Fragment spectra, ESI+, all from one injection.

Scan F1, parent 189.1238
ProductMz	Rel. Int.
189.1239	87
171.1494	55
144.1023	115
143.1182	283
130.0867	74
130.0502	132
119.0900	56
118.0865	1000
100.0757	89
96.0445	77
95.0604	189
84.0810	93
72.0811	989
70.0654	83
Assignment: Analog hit: Gly-Val | CC(C)C(NC(=O)CN)C(=O)O | [M+H]+ | delta +14.0157 | +CH2. Likely C8H16N2O3, observed as [M+H]+. The formula is firmer than the structure. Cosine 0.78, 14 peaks. Eluted at 21 s.
Fragment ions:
- m/z 189.1239 C8H17N2O3+ (precursor)
- m/z 144.1023 C7H14NO2+ (loss of CH3NO)
- m/z 143.1182 C7H15N2O+ (loss of CH2O2)
- m/z 130.0867 C6H12NO2+ (loss of C2H5NO)
- m/z 118.0865 C5H12NO2+ (loss of C3H5NO)
- m/z 84.0810 C5H10N+ (loss of C3H7NO3)
- m/z 72.0811 C4H10N+ (loss of C4H7NO3)
- m/z 70.0654 C4H8N+ (loss of C4H9NO3)

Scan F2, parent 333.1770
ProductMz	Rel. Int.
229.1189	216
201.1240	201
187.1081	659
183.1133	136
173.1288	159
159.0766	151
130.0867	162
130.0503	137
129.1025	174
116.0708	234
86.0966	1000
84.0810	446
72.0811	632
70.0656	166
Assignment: Ion formula probably C13H25N4O6+. Eluted at 23 s.
Fragment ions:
- m/z 229.1189 C10H17N2O4+ (loss of C3H8N2O2)
- m/z 201.1240 C9H17N2O3+ (loss of C4H8N2O3)
- m/z 187.1081 C8H15N2O3+ (loss of C5H10N2O3)
- m/z 183.1133 C9H15N2O2+ (loss of C4H10N2O4)
- m/z 173.1288 C8H17N2O2+ (loss of C5H8N2O4)
- m/z 159.0766 C6H11N2O3+ (loss of C7H14N2O3)
- m/z 130.0867 C6H12NO2+
- m/z 130.0503 C5H8NO3+
- m/z 129.1025 C6H13N2O+
- m/z 116.0708 C5H10NO2+
- m/z 86.0966 C5H12N+
- m/z 84.0810 C5H10N+
- m/z 72.0811 C4H10N+
- m/z 70.0656 C4H8N+

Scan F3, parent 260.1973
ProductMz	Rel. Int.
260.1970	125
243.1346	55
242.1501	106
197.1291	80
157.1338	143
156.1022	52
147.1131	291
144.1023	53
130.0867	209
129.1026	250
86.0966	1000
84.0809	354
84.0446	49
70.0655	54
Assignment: C12H26N3O3+; most likely C12H25N3O3 as [M+H]+. No structure assigned. Likely class: Carboxylic acids and derivatives. Eluted at 30 s.
Fragment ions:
- m/z 260.1970 C12H26N3O3+ (precursor)
- m/z 197.1291 C10H17N2O2+ (loss of C2H9NO)
- m/z 157.1338 C8H17N2O+ (loss of C4H9NO2)
- m/z 156.1022 C8H14NO2+ (loss of C4H12N2O)
- m/z 147.1131 C6H15N2O2+ (loss of C6H11NO)
- m/z 144.1023 C7H14NO2+ (loss of C5H12N2O)
- m/z 130.0867 C6H12NO2+ (loss of C6H14N2O)
- m/z 129.1026 C6H13N2O+ (loss of C6H13NO2)
- m/z 86.0966 C5H12N+ (loss of C7H14N2O3)
- m/z 84.0809 C5H10N+ (loss of C7H16N2O3)
- m/z 84.0446 C4H6NO+ (loss of C8H20N2O2)
- m/z 70.0655 C4H8N+ (loss of C8H18N2O3)
Chance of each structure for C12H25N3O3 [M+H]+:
- leucyllysine, CC(C)CC(N)C(=O)NC(CCCCN)C(=O)O (0.13)
- isoleucyl-lysine, CCC(C)C(N)C(=O)NC(CCCCN)C(=O)O (0.04)
- other (0.83)

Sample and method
Source: Mus musculus
Mass spectrometer: Q Exactive
Material: feces
Treatment: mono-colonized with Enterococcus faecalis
Data set: Mono-Colonized GF Reporter Mice
Repository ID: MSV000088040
